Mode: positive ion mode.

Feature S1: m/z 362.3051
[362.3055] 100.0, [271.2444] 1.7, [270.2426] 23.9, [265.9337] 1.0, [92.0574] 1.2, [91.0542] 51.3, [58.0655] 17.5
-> The ion is C23H40NO2+. Likely class: Benzene and substituted derivatives. Estimated probability 1.00. RT 299 s.
Peak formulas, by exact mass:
- 58.0655 C3H8N+
- 91.0542 C7H7+
- 270.2426 C16H32NO2+ (loss of C7H8)
- 362.3055 C23H40NO2+ precursor

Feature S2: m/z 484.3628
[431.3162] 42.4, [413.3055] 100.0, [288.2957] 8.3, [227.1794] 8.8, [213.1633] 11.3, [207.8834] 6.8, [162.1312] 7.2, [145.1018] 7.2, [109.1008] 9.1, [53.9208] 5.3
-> [M+NH4]+ of C27H46O6: CC(CCCC(CO)C(=O)O)C1CCC2C3C(O)CC4CC(O)CCC4(C)C3CC(O)C12C, or an isomer much like it. Likely class: Steroids and steroid derivatives. Estimated probability 0.93. RT 300 s.
Peak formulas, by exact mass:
- 109.1008 C8H13+
- 145.1018 C11H13+
- 213.1633 C16H21+
- 227.1794 C17H23+
- 413.3055 C27H41O3+ (loss of H9NO3)
- 431.3162 C27H43O4+ (loss of 2 H2O + NH3)
Possible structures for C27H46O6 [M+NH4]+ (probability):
- CC(CCC(O)C(C)C(=O)O)C1CCC2C3C(O)CC4CC(O)CCC4(C)C3CC(O)C12C (0.24)
- CC(CCCC(CO)C(=O)O)C1CCC2C3C(O)CC4CC(O)CCC4(C)C3CC(O)C12C (0.13)
- CC(CC(O)CC(C)C1CCC2C3C(O)CC4CC(O)CCC4(C)C3CC(O)C12C)C(=O)O (0.04)
- CC(CCCC(C)C1CCC2C3C(O)CC4CC(O)C(O)CC4(C)C3CC(O)C12C)C(=O)O (0.03)
- none of these (0.56)

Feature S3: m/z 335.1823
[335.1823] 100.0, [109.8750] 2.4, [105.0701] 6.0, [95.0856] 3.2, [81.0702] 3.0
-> The ion is C17H28NaO5+. Another ion of the same compound would help confirm this. Estimated probability 0.91. RT 301 s.
Peak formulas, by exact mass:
- 81.0702 C6H9+
- 95.0856 C7H11+
- 105.0701 C8H9+
- 335.1823 C17H28NaO5+ precursor

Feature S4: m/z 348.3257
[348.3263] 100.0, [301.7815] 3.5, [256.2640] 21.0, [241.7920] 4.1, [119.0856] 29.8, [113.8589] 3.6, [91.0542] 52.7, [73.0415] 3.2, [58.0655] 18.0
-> The ion is C23H42NO+. Likely class: Benzene and substituted derivatives. Estimated probability 1.00. RT 301 s.
Peak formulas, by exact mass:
- 58.0655 C3H8N+
- 91.0542 C7H7+
- 119.0856 C9H11+
- 256.2640 C16H34NO+ (loss of C7H8)
- 348.3263 C23H42NO+ precursor

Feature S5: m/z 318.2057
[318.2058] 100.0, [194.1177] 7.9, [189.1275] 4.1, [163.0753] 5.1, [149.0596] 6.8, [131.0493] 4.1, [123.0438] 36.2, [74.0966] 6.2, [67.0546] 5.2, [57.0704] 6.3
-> The ion is C19H28NO3+. Likely class: Phenols. Estimated probability 0.99. RT 302 s.
Peak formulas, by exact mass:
- 57.0704 C4H9+
- 67.0546 C5H7+
- 74.0966 C4H12N+
- 123.0438 C7H7O2+ (loss of C12H21NO)
- 131.0493 C9H7O+ (loss of C10H21NO2)
- 149.0596 C9H9O2+ (loss of C10H19NO)
- 163.0753 C10H11O2+ (loss of C9H17NO)
- 189.1275 C13H17O+ (loss of C6H11NO2)
- 194.1177 C11H16NO2+ (loss of C8H12O)
- 318.2058 C19H28NO3+ precursor

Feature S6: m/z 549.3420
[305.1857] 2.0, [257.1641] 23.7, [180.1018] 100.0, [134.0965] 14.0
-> No annotation. RT 302 s.

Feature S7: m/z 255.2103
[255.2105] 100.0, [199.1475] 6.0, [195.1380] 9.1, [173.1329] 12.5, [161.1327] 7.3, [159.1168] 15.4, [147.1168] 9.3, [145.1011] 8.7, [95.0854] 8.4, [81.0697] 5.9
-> The ion is C19H27+. Likely class: Steroids and steroid derivatives. Estimated probability 1.00. RT 303 s.
Peak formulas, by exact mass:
- 81.0697 C6H9+ (loss of C13H18)
- 95.0854 C7H11+ (loss of C12H16)
- 145.1011 C11H13+ (loss of C8H14)
- 147.1168 C11H15+ (loss of C8H12)
- 159.1168 C12H15+ (loss of C7H12)
- 161.1327 C12H17+ (loss of C7H10)
- 173.1329 C13H17+ (loss of C6H10)
- 199.1475 C15H19+ (loss of C4H8)
- 255.2105 C19H27+ precursor

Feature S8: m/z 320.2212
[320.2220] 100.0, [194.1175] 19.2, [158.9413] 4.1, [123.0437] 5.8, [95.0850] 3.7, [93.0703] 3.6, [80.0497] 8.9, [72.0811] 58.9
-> The ion is C19H30NO3+. Estimated probability 0.92. RT 304 s.
Peak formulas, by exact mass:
- 72.0811 C4H10N+
- 80.0497 C5H6N+
- 93.0703 C7H9+
- 95.0850 C7H11+
- 123.0437 C7H7O2+ (loss of C12H23NO)
- 194.1175 C11H16NO2+ (loss of C8H14O)
- 320.2220 C19H30NO3+ precursor

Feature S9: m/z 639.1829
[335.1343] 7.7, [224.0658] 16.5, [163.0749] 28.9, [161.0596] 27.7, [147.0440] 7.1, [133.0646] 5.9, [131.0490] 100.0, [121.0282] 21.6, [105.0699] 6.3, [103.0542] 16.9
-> C34H32NaO11+; most likely C34H32O11 as [M+Na]+. No structure assigned. Likely class: Furanoid lignans. Estimated probability 0.94. RT 307 s.
Peak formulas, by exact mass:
- 103.0542 C8H7+
- 105.0699 C8H9+
- 121.0282 C7H5O2+
- 131.0490 C9H7O+
- 133.0646 C9H9O+
- 147.0440 C9H7O2+
- 161.0596 C10H9O2+
- 163.0749 C10H11O2+
- 335.1343 C14H23O9+
Possible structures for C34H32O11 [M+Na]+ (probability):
- COc1cc(C(O)C(COC(=O)c2ccc(O)cc2)Oc2ccc(C=CCOC(=O)c3ccc(O)cc3)cc2OC)ccc1O (in silico) (0.16)
- COc1ccc(C(O)C(COC(=O)c2ccc(O)cc2)Oc2ccc(C=CCOC(=O)c3ccc(O)cc3)cc2OC)cc1O (in silico) (0.08)
- none of these (0.76)

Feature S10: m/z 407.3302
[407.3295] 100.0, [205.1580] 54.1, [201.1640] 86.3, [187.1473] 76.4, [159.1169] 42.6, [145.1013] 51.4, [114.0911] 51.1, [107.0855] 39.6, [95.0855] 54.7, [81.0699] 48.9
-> The ion is C29H43O+. Estimated probability 0.97. RT 310 s.
Peak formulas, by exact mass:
- 81.0699 C6H9+
- 95.0855 C7H11+
- 107.0855 C8H11+
- 145.1013 C11H13+
- 159.1169 C12H15+
- 187.1473 C14H19+
- 201.1640 C15H21+
- 205.1580 C14H21O+
- 407.3295 C29H43O+ precursor

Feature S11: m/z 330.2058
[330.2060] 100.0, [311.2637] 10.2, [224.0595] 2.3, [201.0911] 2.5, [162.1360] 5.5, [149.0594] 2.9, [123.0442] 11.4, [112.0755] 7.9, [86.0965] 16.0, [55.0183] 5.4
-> C20H28NO3+; most likely C20H27NO3 as [M+H]+. No structure assigned. Estimated probability 0.91. RT 311 s.
Peak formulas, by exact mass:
- 55.0183 C3H3O+
- 86.0965 C5H12N+
- 112.0755 C6H10NO+
- 123.0442 C7H7O2+
- 149.0594 C9H9O2+ (loss of C11H19NO)
- 201.0911 C13H13O2+ (loss of C7H15NO)
- 330.2060 C20H28NO3+ precursor
Possible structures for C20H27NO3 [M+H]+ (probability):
- O=C(C=CCCCCC=Cc1ccc(O)c(O)c1)N1CCCCC1 (in silico) (0.21)
- Pipertipine, O=C(CCCCCC=Cc1ccc2c(c1)OCO2)N1CCCCC1 (0.04)
- none of these (0.75)

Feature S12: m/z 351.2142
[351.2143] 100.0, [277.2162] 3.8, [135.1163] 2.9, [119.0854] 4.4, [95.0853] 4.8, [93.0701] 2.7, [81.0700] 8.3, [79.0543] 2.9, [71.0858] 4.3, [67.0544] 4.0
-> The ion is C18H32NaO5+. Another ion of the same compound would help confirm this. Estimated probability 0.90. RT 312 s.
Peak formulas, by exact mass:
- 67.0544 C5H7+
- 71.0858 C5H11+
- 79.0543 C6H7+
- 81.0700 C6H9+
- 93.0701 C7H9+
- 95.0853 C7H11+
- 119.0854 C9H11+
- 135.1163 C10H15+
- 277.2162 C18H29O2+ (loss of H3NaO3)
- 351.2143 C18H32NaO5+ precursor

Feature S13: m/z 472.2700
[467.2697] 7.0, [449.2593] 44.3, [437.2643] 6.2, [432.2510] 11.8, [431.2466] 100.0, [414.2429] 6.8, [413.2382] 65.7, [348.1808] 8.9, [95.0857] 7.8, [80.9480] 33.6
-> No confident match or formula. RT 319 s.

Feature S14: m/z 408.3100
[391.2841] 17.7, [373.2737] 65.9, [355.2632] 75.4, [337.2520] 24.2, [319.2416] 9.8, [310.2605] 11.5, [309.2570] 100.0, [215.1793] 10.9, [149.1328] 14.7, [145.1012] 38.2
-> Level 3: C24H38O4 | [M+NH4]+ | 12-Ketolithocholic acid or isomer | CC(CCC(=O)O)C1CCC2C3CCC4CC(O)CCC4(C)C3CC(=O)C12C. Class: Lipids and lipid-like molecules / Steroids and steroid derivatives. RT 325 s.
Peak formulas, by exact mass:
- 145.1012 C11H13+
- 149.1328 C11H17+
- 215.1793 C16H23+ (loss of C8H19NO4)
- 309.2570 C23H33+ (loss of CH9NO4)
- 337.2520 C24H33O+ (loss of H9NO3)
- 355.2632 C24H35O2+ (loss of 2 H2O + NH3)
- 373.2737 C24H37O3+ (loss of H2O + NH3)
- 391.2841 C24H39O4+ (loss of NH3)

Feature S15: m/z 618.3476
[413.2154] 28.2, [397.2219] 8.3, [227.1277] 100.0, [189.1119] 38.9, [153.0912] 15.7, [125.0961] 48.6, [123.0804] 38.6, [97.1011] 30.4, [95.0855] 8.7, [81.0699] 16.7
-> The ion is C30H52NO12+. Another ion of the same compound would help confirm this. Estimated probability 0.91. RT 327 s.
Peak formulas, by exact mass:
- 81.0699 C6H9+
- 95.0855 C7H11+
- 97.1011 C7H13+
- 123.0804 C8H11O+
- 125.0961 C8H13O+
- 153.0912 C9H13O2+
- 189.1119 C9H17O4+
- 227.1277 C12H19O4+
- 397.2219 C21H33O7+
- 413.2154 C21H33O8+

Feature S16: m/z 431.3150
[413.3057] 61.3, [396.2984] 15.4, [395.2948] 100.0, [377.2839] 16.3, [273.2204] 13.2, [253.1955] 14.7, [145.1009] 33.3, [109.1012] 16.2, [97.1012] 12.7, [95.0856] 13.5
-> The ion is C27H43O4+. Likely class: Steroids and steroid derivatives. Estimated probability 1.00. RT 327 s.
Peak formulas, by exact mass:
- 95.0856 C7H11+
- 97.1012 C7H13+
- 109.1012 C8H13+
- 145.1009 C11H13+
- 253.1955 C19H25+ (loss of C8H18O4)
- 273.2204 C19H29O+ (loss of C8H14O3)
- 377.2839 C27H37O+ (loss of 3 H2O)
- 395.2948 C27H39O2+ (loss of 2 H2O)
- 413.3057 C27H41O3+ (loss of H2O)

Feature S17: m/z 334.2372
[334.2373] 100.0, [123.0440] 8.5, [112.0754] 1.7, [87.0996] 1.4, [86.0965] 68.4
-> C20H32NO3+; most likely C20H31NO3 as [M+H]+. No structure assigned. Likely class: Piperidines. Estimated probability 1.00. RT 328 s.
Peak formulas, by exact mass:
- 86.0965 C5H12N+
- 123.0440 C7H7O2+
- 334.2373 C20H32NO3+ precursor
Possible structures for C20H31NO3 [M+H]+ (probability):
- O=C(CCCCCCCCc1ccc(O)c(O)c1)N1CCCCC1 (in silico) (0.21)
- none of these (0.79)

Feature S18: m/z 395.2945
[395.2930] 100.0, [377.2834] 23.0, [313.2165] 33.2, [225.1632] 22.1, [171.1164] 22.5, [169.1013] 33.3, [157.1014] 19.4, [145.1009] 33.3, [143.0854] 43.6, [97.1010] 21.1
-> The ion is C27H39O2+. Likely class: Steroids and steroid derivatives. Estimated probability 0.99. RT 328 s.
Peak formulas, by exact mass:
- 97.1010 C7H13+
- 143.0854 C11H11+
- 145.1009 C11H13+
- 157.1014 C12H13+
- 169.1013 C13H13+
- 171.1164 C13H15+
- 225.1632 C17H21+ (loss of C10H18O2)
- 313.2165 C21H29O2+ (loss of C6H10)
- 377.2834 C27H37O+ (loss of H2O)
- 395.2930 C27H39O2+ precursor

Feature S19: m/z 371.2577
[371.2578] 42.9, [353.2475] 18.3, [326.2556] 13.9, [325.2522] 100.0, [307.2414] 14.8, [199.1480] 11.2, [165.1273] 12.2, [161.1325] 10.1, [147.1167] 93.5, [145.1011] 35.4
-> The ion is C24H35O3+. Likely class: Steroids and steroid derivatives. Estimated probability 1.00. RT 329 s.
Peak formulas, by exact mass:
- 145.1011 C11H13+
- 147.1167 C11H15+
- 161.1325 C12H17+
- 165.1273 C11H17O+
- 199.1480 C15H19+ (loss of C9H16O3)
- 307.2414 C23H31+ (loss of CH2O2 + H2O)
- 325.2522 C23H33O+ (loss of CH2O2)
- 353.2475 C24H33O2+ (loss of H2O)
- 371.2578 C24H35O3+ precursor

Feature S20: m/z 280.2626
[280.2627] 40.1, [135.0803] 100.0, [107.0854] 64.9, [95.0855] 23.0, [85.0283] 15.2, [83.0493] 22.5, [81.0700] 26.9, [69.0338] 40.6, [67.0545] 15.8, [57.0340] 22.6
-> The ion is C18H34NO+. Estimated probability 0.92. RT 332 s.
Peak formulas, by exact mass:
- 57.0340 C3H5O+
- 67.0545 C5H7+
- 69.0338 C4H5O+
- 81.0700 C6H9+ (loss of C12H25NO)
- 83.0493 C5H7O+ (loss of C13H27N)
- 95.0855 C7H11+ (loss of C11H23NO)
- 107.0854 C8H11+ (loss of C10H23NO)
- 135.0803 C9H11O+ (loss of C9H23N)
- 280.2627 C18H34NO+ precursor

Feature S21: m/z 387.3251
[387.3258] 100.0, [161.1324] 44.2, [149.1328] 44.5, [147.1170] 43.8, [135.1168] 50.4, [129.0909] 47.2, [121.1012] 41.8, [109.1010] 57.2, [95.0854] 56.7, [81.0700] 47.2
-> Level 3: related to the [M+H-H2O]+ ion of 24(S)-hydroxycholesterol, CC(C)C(O)CCC(C)C1CCC2C3CC=C4CC(O)CCC4(C)C3CCC12C, with +O -CH2 (+1.9793 Da). That gives C26H43O2+. The link is tentative. RT 332 s.
Peak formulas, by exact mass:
- 81.0700 C6H9+
- 95.0854 C7H11+
- 109.1010 C8H13+
- 121.1012 C9H13+
- 129.0909 C7H13O2+
- 135.1168 C10H15+
- 147.1170 C11H15+
- 149.1328 C11H17+
- 161.1324 C12H17+
- 387.3258 C26H43O2+ precursor

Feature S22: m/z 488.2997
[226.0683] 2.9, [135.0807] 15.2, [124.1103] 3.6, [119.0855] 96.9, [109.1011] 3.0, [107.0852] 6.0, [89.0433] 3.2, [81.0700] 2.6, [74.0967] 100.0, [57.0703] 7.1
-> Precursor ion composition C28H42NO6+; no structure assigned. RT 334 s.
Peak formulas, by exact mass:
- 57.0703 C4H9+
- 74.0967 C4H12N+
- 107.0852 C8H11+
- 119.0855 C9H11+
- 135.0807 C9H11O+

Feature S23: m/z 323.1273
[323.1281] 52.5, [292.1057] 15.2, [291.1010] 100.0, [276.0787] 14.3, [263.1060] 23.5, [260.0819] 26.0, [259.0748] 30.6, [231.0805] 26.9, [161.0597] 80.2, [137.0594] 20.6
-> The ion is C20H19O4+. Estimated probability 1.00. RT 337 s.
Peak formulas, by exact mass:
- 137.0594 C8H9O2+ (loss of C12H10O2)
- 161.0597 C10H9O2+ (loss of C10H10O2)
- 231.0805 C17H11O+ (loss of C3H8O3)
- 259.0748 C18H11O2+ (loss of C2H8O2)
- 263.1060 C18H15O2+ (loss of C2H4O2)
- 276.0787 C18H12O3+•
- 291.1010 C19H15O3+ (loss of CH4O)
- 323.1281 C20H19O4+ precursor

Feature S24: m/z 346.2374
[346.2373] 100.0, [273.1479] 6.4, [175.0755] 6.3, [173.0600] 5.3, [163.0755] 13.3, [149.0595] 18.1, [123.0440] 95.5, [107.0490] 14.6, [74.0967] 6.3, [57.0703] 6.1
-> The ion is C21H32NO3+. Likely class: Phenols. Estimated probability 1.00. RT 338 s.
Peak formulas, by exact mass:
- 57.0703 C4H9+
- 74.0967 C4H12N+
- 107.0490 C7H7O+
- 123.0440 C7H7O2+
- 149.0595 C9H9O2+ (loss of C12H23NO)
- 163.0755 C10H11O2+ (loss of C11H21NO)
- 173.0600 C11H9O2+ (loss of C10H23NO)
- 175.0755 C11H11O2+ (loss of C10H21NO)
- 273.1479 C17H21O3+ (loss of C4H11N)
- 346.2373 C21H32NO3+ precursor

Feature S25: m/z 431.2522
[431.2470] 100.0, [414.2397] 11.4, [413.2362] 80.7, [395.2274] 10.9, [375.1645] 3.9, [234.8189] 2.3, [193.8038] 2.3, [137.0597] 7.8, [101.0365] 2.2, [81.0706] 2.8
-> Unassigned. RT 344 s.

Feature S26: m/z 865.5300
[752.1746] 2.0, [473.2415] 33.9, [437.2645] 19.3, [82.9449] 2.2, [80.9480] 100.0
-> No annotation. RT 346 s.

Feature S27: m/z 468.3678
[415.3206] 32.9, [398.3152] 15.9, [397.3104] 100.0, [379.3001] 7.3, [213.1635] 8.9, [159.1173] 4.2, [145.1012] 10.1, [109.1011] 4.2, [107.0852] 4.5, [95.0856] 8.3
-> Level 2: trihydroxycholestanoic acid | C27H46O5 | [M+NH4]+ | CC(CCCC(C)C1CCC2C3C(O)CC4CC(O)CCC4(C)C3CC(O)C12C)C(=O)O. Belongs to Steroids and steroid derivatives. RT 349 s.
Peak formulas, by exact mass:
- 95.0856 C7H11+
- 107.0852 C8H11+
- 109.1011 C8H13+
- 145.1012 C11H13+
- 159.1173 C12H15+
- 213.1635 C16H21+
- 379.3001 C27H39O+ (loss of H11NO4)
- 397.3104 C27H41O2+ (loss of H9NO3)
- 415.3206 C27H43O3+ (loss of 2 H2O + NH3)

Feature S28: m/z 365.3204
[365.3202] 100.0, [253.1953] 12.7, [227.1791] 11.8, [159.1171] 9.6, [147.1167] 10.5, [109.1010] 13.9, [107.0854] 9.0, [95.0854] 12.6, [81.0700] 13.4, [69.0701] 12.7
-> The ion is C27H41+. Likely class: Steroids and steroid derivatives. Estimated probability 0.99. RT 349 s.
Peak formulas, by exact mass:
- 69.0701 C5H9+
- 81.0700 C6H9+
- 95.0854 C7H11+
- 107.0854 C8H11+
- 109.1010 C8H13+
- 147.1167 C11H15+
- 159.1171 C12H15+
- 227.1791 C17H23+ (loss of C10H18)
- 253.1953 C19H25+ (loss of C8H16)
- 365.3202 C27H41+ precursor

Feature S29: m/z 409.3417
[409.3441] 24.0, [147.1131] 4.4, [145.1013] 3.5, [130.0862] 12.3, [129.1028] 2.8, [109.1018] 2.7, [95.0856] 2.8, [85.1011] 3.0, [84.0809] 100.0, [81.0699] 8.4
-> C24H45N2O3+; most likely C24H44N2O3 as [M+H]+. No structure assigned. Likely class: Carboxylic acids and derivatives. Estimated probability 0.97. RT 353 s.
Peak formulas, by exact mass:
- 81.0699 C6H9+
- 84.0809 C5H10N+
- 130.0862 C6H12NO2+
- 147.1131 C6H15N2O2+
- 409.3441 C24H45N2O3+ precursor

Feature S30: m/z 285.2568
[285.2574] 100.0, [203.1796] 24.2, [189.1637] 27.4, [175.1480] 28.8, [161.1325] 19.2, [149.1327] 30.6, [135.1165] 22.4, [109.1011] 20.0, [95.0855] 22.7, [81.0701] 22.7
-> The ion is C21H33+. Likely class: Steroids and steroid derivatives. Estimated probability 1.00. RT 353 s.
Peak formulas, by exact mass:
- 81.0701 C6H9+
- 95.0855 C7H11+ (loss of C14H22)
- 109.1011 C8H13+ (loss of C13H20)
- 135.1165 C10H15+ (loss of C11H18)
- 149.1327 C11H17+ (loss of C10H16)
- 161.1325 C12H17+ (loss of C9H16)
- 175.1480 C13H19+ (loss of C8H14)
- 189.1637 C14H21+ (loss of C7H12)
- 203.1796 C15H23+ (loss of C6H10)
- 285.2574 C21H33+ precursor
Possible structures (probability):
- pregnanediol, CC(O)C1CCC2C3CCC4CC(O)CCC4(C)C3CCC12C as [M+H-2H2O]+ (0.46)
- 5alpha-pregnene-3beta-ol, C=CC1CCC2C3CCC4CC(O)CCC4(C)C3CCC12C as [M+H-H2O]+ (0.04)
- none of these (0.50)

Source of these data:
Source: Homo sapiens
Acquired on: Q Exactive
Treatment: baseline (normal sleep)
Method: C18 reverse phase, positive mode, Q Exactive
Time: visit 2
Extract: ethanol-water (9:1)
Material: stool
Project: ONR Primary - Stool
Accession: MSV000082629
